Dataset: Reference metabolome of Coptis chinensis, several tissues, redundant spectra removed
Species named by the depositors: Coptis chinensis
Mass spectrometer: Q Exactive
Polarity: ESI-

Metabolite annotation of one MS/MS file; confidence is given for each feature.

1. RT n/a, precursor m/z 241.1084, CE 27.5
71.050 | 0.034
153.128 | 0.042 [C10H17O- loss of C2O4]
179.107 | 0.039
197.119 | 1.000 [C11H17O3- loss of CO2]
223.098 | 0.056 [C12H15O4- loss of H2O]
241.108 | 0.464 [precursor]
Call: Ion C12H17O5-, likely [M-H]- of C12H18O5; structure open.

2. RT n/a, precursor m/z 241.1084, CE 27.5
71.050 | 0.030
153.128 | 0.033
179.107 | 0.067 [C11H15O2- loss of CH2O3]
197.118 | 1.000 [C11H17O3- loss of CO2]
241.108 | 0.706 [precursor]
Call: Ion C12H17O5-, likely [M-H]- of C12H18O5; structure open.

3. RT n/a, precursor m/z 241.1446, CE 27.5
179.144 | 0.213 [C12H19O- loss of CH2O3]
197.155 | 1.000 [C12H21O2- loss of CO2]
223.134 | 0.044 [C13H19O3- loss of H2O]
241.145 | 0.267 [precursor]
Call: Composition C13H21O4-; not identified further.

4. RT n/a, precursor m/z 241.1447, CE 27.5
57.034 | 0.038 [C3H5O-]
59.014 | 0.012
71.050 | 0.035 [C4H7O-]
85.066 | 0.012
97.066 | 0.011
125.097 | 0.012
179.144 | 0.435 [C12H19O- loss of CH2O3]
195.139 | 0.015
197.155 | 0.156 [C12H21O2- loss of CO2]
223.134 | 0.422 [C13H19O3- loss of H2O]
241.145 | 1.000 [precursor]
Call: Composition C13H21O4-; not identified further. Likely class: Fatty Acyls.

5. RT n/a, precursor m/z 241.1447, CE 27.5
52.915 | 0.005
57.035 | 0.014 [C3H5O-]
59.014 | 0.013 [C2H3O2-]
83.050 | 0.009 [C5H7O-]
109.030 | 0.006 [C6H5O2-]
123.082 | 0.008 [C8H11O-]
133.102 | 0.009 [C10H13-]
137.097 | 0.022 [C9H13O-]
151.113 | 0.007 [C10H15O- loss of C3H6O3]
153.128 | 0.042 [C10H17O- loss of C3H4O3]
161.097 | 0.046 [C11H13O- loss of C2H8O3]
163.113 | 0.043 [C11H15O- loss of C2H6O3]
179.144 | 0.009 [C12H19O- loss of CH2O3]
181.123 | 0.027 [C11H17O2- loss of C2H4O2]
195.140 | 0.014 [C12H19O2- loss of CH2O2]
197.118 | 0.007 [C11H17O3- loss of C2H4O]
197.155 | 0.012 [C12H21O2- loss of CO2]
214.029 | 0.006
241.145 | 1.000 [precursor]
Call: Composition C13H21O4-; not identified further.

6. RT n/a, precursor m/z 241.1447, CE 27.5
50.055 | 0.005
57.035 | 0.011 [C3H5O-]
71.050 | 0.007 [C4H7O-]
83.050 | 0.011 [C5H7O-]
133.103 | 0.015 [C10H13-]
137.097 | 0.011 [C9H13O-]
151.113 | 0.013 [C10H15O- loss of C3H6O3]
153.128 | 0.044 [C10H17O- loss of C3H4O3]
161.097 | 0.066 [C11H13O- loss of C2H8O3]
163.113 | 0.047 [C11H15O- loss of C2H6O3]
181.124 | 0.015 [C11H17O2- loss of C2H4O2]
195.139 | 0.039 [C12H19O2- loss of CH2O2]
197.155 | 0.008 [C12H21O2- loss of CO2]
241.145 | 1.000 [precursor]
Call: Composition C13H21O4-; not identified further.

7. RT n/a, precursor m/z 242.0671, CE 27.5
72.046 | 0.103 [C3H6NO-]
82.030 | 1.000 [C4H4NO-]
85.030 | 0.082 [C4H5O2-]
98.025 | 0.159 [C4H4NO2-]
100.040 | 0.687 [C4H6NO2-]
112.077 | 0.029
126.020 | 0.027
136.077 | 0.023
140.072 | 0.044 [C7H10NO2-]
170.082 | 0.022
196.061 | 0.150 [C9H10NO4- loss of CH2O2]
198.077 | 0.057 [C9H12NO4- loss of CO2]
242.067 | 0.649 [precursor]
Call: Composition C10H12NO6-; not identified further.

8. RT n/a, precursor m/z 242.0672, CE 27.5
72.993 | 0.024 [C2HO3-]
82.030 | 0.291 [C4H4NO-]
83.014 | 0.020 [C4H3O2-]
97.029 | 0.041 [C5H5O2-]
98.025 | 0.051 [C4H4NO2-]
100.040 | 0.190 [C4H6NO2-]
107.050 | 0.267 [C7H7O-]
112.040 | 0.110 [C5H6NO2-]
112.077 | 0.441 [C6H10NO-]
114.056 | 0.021 [C5H8NO2-]
124.040 | 0.058 [C6H6NO2-]
124.077 | 0.086 [C7H10NO-]
125.061 | 0.045 [C7H9O2-]
126.092 | 0.063 [C7H12NO-]
136.077 | 0.149 [C8H10NO-]
137.061 | 0.052 [C8H9O2-]
140.072 | 0.323 [C7H10NO2-]
142.051 | 0.023 [C6H8NO3-]
151.040 | 0.039 [C8H7O3- loss of C2H5NO3]
154.087 | 0.023 [C8H12NO2- loss of C2O4]
155.072 | 0.021 [C8H11O3- loss of C2HNO3]
170.082 | 0.137 [C8H12NO3- loss of C2O3]
178.027 | 0.043
180.067 | 0.066 [C9H10NO3- loss of CH2O3]
196.062 | 0.312 [C9H10NO4- loss of CH2O2]
198.077 | 0.473 [C9H12NO4- loss of CO2]
214.072 | 0.132 [C9H12NO5- loss of CO]
242.067 | 1.000 [precursor]
Call: Composition C10H12NO6-; not identified further.

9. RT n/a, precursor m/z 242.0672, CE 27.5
72.046 | 0.102 [C3H6NO-]
82.030 | 0.907 [C4H4NO-]
85.029 | 0.056 [C4H5O2-]
98.025 | 0.138 [C4H4NO2-]
100.040 | 0.661 [C4H6NO2-]
107.050 | 0.137 [C7H7O-]
112.040 | 0.076 [C5H6NO2-]
112.077 | 0.232 [C6H10NO-]
124.041 | 0.020
124.077 | 0.023
125.061 | 0.019
126.019 | 0.035
134.061 | 0.019
136.077 | 0.144 [C8H10NO-]
140.072 | 0.142 [C7H10NO2-]
142.051 | 0.023
154.087 | 0.030
170.082 | 0.077 [C8H12NO3- loss of C2O3]
180.067 | 0.020
196.062 | 0.227 [C9H10NO4- loss of CH2O2]
198.077 | 0.255 [C9H12NO4- loss of CO2]
210.049 | 0.019
214.072 | 0.055 [C9H12NO5- loss of CO]
224.056 | 0.019
242.067 | 1.000 [precursor]
Call: Composition C10H12NO6-; not identified further.

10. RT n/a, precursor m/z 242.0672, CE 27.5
82.030 | 0.131 [C4H4NO-]
83.014 | 0.019
85.066 | 0.020
97.029 | 0.027 [C5H5O2-]
98.025 | 0.026 [C4H4NO2-]
100.041 | 0.081 [C4H6NO2-]
107.050 | 0.226 [C7H7O-]
110.061 | 0.020
112.041 | 0.177 [C5H6NO2-]
112.077 | 0.522 [C6H10NO-]
124.040 | 0.029 [C6H6NO2-]
124.077 | 0.063 [C7H10NO-]
125.061 | 0.054 [C7H9O2-]
126.092 | 0.051 [C7H12NO-]
128.035 | 0.048 [C5H6NO3-]
134.061 | 0.025 [C8H8NO-]
136.077 | 0.233 [C8H10NO-]
137.061 | 0.066 [C8H9O2-]
140.072 | 0.283 [C7H10NO2-]
152.072 | 0.027 [C8H10NO2- loss of C2H2O4]
154.088 | 0.067 [C8H12NO2- loss of C2O4]
155.071 | 0.029 [C8H11O3- loss of C2HNO3]
170.082 | 0.118 [C8H12NO3- loss of C2O3]
180.067 | 0.022
196.062 | 0.327 [C9H10NO4- loss of CH2O2]
198.077 | 0.561 [C9H12NO4- loss of CO2]
214.073 | 0.134 [C9H12NO5- loss of CO]
242.067 | 1.000 [precursor]
Call: Composition C10H12NO6-; not identified further.

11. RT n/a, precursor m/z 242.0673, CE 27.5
82.030 | 0.116 [C4H4NO-]
83.014 | 0.017
84.046 | 0.013
85.066 | 0.017
97.029 | 0.021 [C5H5O2-]
98.025 | 0.018
100.040 | 0.094 [C4H6NO2-]
107.050 | 0.243 [C7H7O-]
112.040 | 0.132 [C5H6NO2-]
112.077 | 0.482 [C6H10NO-]
124.041 | 0.043 [C6H6NO2-]
124.077 | 0.085 [C7H10NO-]
125.061 | 0.042 [C7H9O2-]
126.092 | 0.059 [C7H12NO-]
134.061 | 0.026 [C8H8NO-]
136.077 | 0.207 [C8H10NO-]
137.061 | 0.024 [C8H9O2-]
140.072 | 0.271 [C7H10NO2-]
142.051 | 0.014
152.072 | 0.026 [C8H10NO2- loss of C2H2O4]
154.087 | 0.050 [C8H12NO2- loss of C2O4]
155.071 | 0.017
170.082 | 0.158 [C8H12NO3- loss of C2O3]
180.067 | 0.022 [C9H10NO3- loss of CH2O3]
196.062 | 0.316 [C9H10NO4- loss of CH2O2]
198.078 | 0.447 [C9H12NO4- loss of CO2]
214.073 | 0.131 [C9H12NO5- loss of CO]
242.067 | 1.000 [precursor]
Call: Composition C10H12NO6-; not identified further.

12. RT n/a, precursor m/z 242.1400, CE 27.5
82.066 | 0.026
170.155 | 0.165 [C10H20NO- loss of C2O3]
198.150 | 1.000 [C11H20NO2- loss of CO2]
242.141 | 0.040 [precursor]
Call: Ion C12H20NO4-, likely [M-H]- of C12H21NO4; structure open.

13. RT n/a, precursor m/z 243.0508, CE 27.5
72.993 | 0.074 [C2HO3-]
83.050 | 0.009 [C5H7O-]
87.008 | 0.006
93.071 | 0.026 [C7H9-]
101.024 | 0.007
109.066 | 0.107 [C7H9O-]
111.045 | 0.015 [C6H7O2-]
111.081 | 0.026 [C7H11O-]
112.059 | 0.005
125.061 | 0.016 [C7H9O2-]
127.040 | 0.027 [C6H7O3-]
137.061 | 0.100 [C8H9O2-]
155.035 | 0.006
155.071 | 0.192 [C8H11O3- loss of C2O4]
199.061 | 0.114 [C9H11O5- loss of CO2]
243.051 | 1.000 [precursor]
Call: Ion C10H11O7-, likely [M-H]- of C10H12O7; structure open.

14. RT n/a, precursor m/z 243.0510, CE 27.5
72.993 | 0.090 [C2HO3-]
73.029 | 0.006
83.050 | 0.006
87.008 | 0.010 [C3H3O3-]
93.071 | 0.029 [C7H9-]
101.024 | 0.012 [C4H5O3-]
102.002 | 0.005
109.066 | 0.111 [C7H9O-]
111.045 | 0.012 [C6H7O2-]
111.081 | 0.029 [C7H11O-]
117.067 | 0.005
127.040 | 0.023 [C6H7O3-]
137.061 | 0.114 [C8H9O2-]
139.992 | 0.005
155.036 | 0.005
155.071 | 0.223 [C8H11O3- loss of C2O4]
199.062 | 0.116 [C9H11O5- loss of CO2]
199.135 | 0.005
243.051 | 1.000 [precursor]
Call: Ion C10H11O7-, likely [M-H]- of C10H12O7; structure open.

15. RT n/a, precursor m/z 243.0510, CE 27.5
57.034 | 0.005
72.993 | 0.088 [C2HO3-]
85.029 | 0.006
93.071 | 0.034 [C7H9-]
101.024 | 0.007
109.066 | 0.089 [C7H9O-]
111.045 | 0.017 [C6H7O2-]
111.082 | 0.028 [C7H11O-]
123.081 | 0.015
125.061 | 0.017 [C7H9O2-]
127.040 | 0.027 [C6H7O3-]
137.061 | 0.112 [C8H9O2-]
155.071 | 0.194 [C8H11O3- loss of C2O4]
167.035 | 0.009 [C8H7O4- loss of C2H4O3]
199.061 | 0.113 [C9H11O5- loss of CO2]
199.134 | 0.092
221.974 | 0.005
243.051 | 1.000 [precursor]
Call: Ion C10H11O7-, likely [M-H]- of C10H12O7; structure open.

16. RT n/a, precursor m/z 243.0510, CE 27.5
72.993 | 0.090 [C2HO3-]
73.029 | 0.006
83.050 | 0.006
87.008 | 0.010 [C3H3O3-]
93.071 | 0.029 [C7H9-]
101.024 | 0.012 [C4H5O3-]
102.002 | 0.005
109.066 | 0.111 [C7H9O-]
111.045 | 0.012 [C6H7O2-]
111.081 | 0.029 [C7H11O-]
117.067 | 0.005
127.040 | 0.023 [C6H7O3-]
137.061 | 0.114 [C8H9O2-]
139.992 | 0.005
155.036 | 0.005
155.071 | 0.223 [C8H11O3- loss of C2O4]
199.062 | 0.116 [C9H11O5- loss of CO2]
199.135 | 0.005
243.051 | 1.000 [precursor]
Call: Ion C10H11O7-, likely [M-H]- of C10H12O7; structure open.

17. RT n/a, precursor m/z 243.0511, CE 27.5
72.993 | 0.067 [C2HO3-]
87.009 | 0.006
93.071 | 0.030 [C7H9-]
101.025 | 0.008
109.066 | 0.113 [C7H9O-]
111.045 | 0.009 [C6H7O2-]
111.081 | 0.026 [C7H11O-]
125.061 | 0.012 [C7H9O2-]
127.040 | 0.025 [C6H7O3-]
137.061 | 0.109 [C8H9O2-]
155.071 | 0.205 [C8H11O3- loss of C2O4]
199.062 | 0.127 [C9H11O5- loss of CO2]
243.051 | 1.000 [precursor]
Call: Ion C10H11O7-, likely [M-H]- of C10H12O7; structure open.

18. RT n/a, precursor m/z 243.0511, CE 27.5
72.993 | 0.082 [C2HO3-]
83.049 | 0.005
85.030 | 0.006
87.009 | 0.014 [C3H3O3-]
93.071 | 0.023 [C7H9-]
101.024 | 0.017 [C4H5O3-]
109.066 | 0.091 [C7H9O-]
111.045 | 0.018 [C6H7O2-]
111.081 | 0.026 [C7H11O-]
116.072 | 0.005
125.061 | 0.018 [C7H9O2-]
127.040 | 0.037 [C6H7O3-]
137.061 | 0.092 [C8H9O2-]
155.071 | 0.231 [C8H11O3- loss of C2O4]
171.150 | 0.008
199.061 | 0.123 [C9H11O5- loss of CO2]
199.097 | 0.009
243.051 | 1.000 [precursor]
Call: Ion C10H11O7-, likely [M-H]- of C10H12O7; structure open.

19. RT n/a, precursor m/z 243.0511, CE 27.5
72.993 | 0.082 [C2HO3-]
83.049 | 0.005
85.030 | 0.006
87.009 | 0.014 [C3H3O3-]
93.071 | 0.023 [C7H9-]
101.024 | 0.017 [C4H5O3-]
109.066 | 0.091 [C7H9O-]
111.045 | 0.018 [C6H7O2-]
111.081 | 0.026 [C7H11O-]
116.072 | 0.005
125.061 | 0.018 [C7H9O2-]
127.040 | 0.037 [C6H7O3-]
137.061 | 0.092 [C8H9O2-]
155.071 | 0.231 [C8H11O3- loss of C2O4]
171.150 | 0.008
199.061 | 0.123 [C9H11O5- loss of CO2]
199.097 | 0.009
243.051 | 1.000 [precursor]
Call: Ion C10H11O7-, likely [M-H]- of C10H12O7; structure open.

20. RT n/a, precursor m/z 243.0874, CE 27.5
73.029 | 0.029
97.066 | 0.487 [C6H9O-]
98.037 | 0.093
113.061 | 0.163 [C6H9O2-]
136.053 | 0.068
151.076 | 0.173 [C9H11O2- loss of C2H4O4]
154.064 | 0.168 [C8H10O3-•]
169.087 | 1.000 [C9H13O3- loss of C2H2O3]
181.087 | 0.020
243.087 | 0.416 [precursor]
Call: Ion C11H15O6-, likely [M-H]- of C11H16O6; structure open.
Ranked candidates for C11H16O6 [M-H]-: COC1=CC(=O)OC12OC(C)(O)C(C)C2CO (in silico): 7%; CC(C)=CCC1(O)C(=O)OC2C(O)COC21O: 4%; other: 89%

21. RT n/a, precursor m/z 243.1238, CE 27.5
99.009 | 0.166 [C4H3O3- (piece *C(=O)CCC(=O)O)]
125.097 | 0.041 [C8H13O-]
163.113 | 0.066 [C11H15O- loss of CH4O4]
181.123 | 0.198 [C11H17O2- loss of CH2O3]
199.134 | 0.180 [C11H19O3- loss of CO2]
207.103 | 0.408 [C12H15O3- loss of 2 H2O]
225.113 | 0.794 [C12H17O4- loss of H2O]
243.124 | 1.000 [precursor]
Call: C12H20O5, seen as [M-H]-. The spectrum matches 4-Oxododecanedioic acid, O=C(O)CCCCCCCC(=O)CCC(=O)O (MSI level 2). Isomers are not excluded.

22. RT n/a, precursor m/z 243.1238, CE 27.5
59.014 | 0.123 [C2H3O2-]
139.113 | 0.092 [C9H15O-]
163.113 | 0.044 [C11H15O- loss of CH4O4]
181.124 | 0.300 [C11H17O2- loss of CH2O3]
183.103 | 0.139 [C10H15O3- loss of C2H4O2]
199.134 | 0.045 [C11H19O3- loss of CO2]
201.113 | 0.176 [C10H17O4- loss of C2H2O]
207.103 | 0.294 [C12H15O3- loss of 2 H2O]
215.129 | 0.025
225.113 | 1.000 [C12H17O4- loss of H2O]
243.124 | 0.431 [precursor]
Call: Composition C12H19O5-; not identified further.
